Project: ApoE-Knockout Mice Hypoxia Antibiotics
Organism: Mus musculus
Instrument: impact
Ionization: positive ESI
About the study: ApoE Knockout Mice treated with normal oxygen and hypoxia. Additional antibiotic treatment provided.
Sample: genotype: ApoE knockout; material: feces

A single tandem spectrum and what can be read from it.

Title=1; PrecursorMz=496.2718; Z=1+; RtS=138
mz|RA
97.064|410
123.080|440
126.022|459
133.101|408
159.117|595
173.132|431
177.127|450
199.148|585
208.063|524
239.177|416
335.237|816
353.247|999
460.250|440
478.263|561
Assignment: The ion is C26H42NO6S+. Likely class: Steroids and steroid derivatives. (p = 0.99).
Structure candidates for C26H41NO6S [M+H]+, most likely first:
  CC(CCC(=O)NCCS(=O)(=O)O)C1CCC2C3C(O)CC4=CC(=O)CCC4(C)C3CCC12C, p=9%
  CC(CCC(=O)NCCS(=O)(=O)O)C1CCC2=C3CCC4CC(O)CCC4(C)C3CC(=O)C21C (in silico), p=5%
  something else, p=86%
Assigned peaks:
  97.064 = C6H9O+
  123.080 = C8H11O+
  126.022 = C2H8NO3S+
  133.101 = C10H13+
  159.117 = C12H15+
  173.132 = C13H17+
  177.127 = C12H17O+
  199.148 = C15H19+
  208.063 = C7H14NO4S+
  335.237 = C24H31O+
  353.247 = C24H33O2+
  460.250 = C26H38NO4S+
  478.263 = C26H40NO5S+
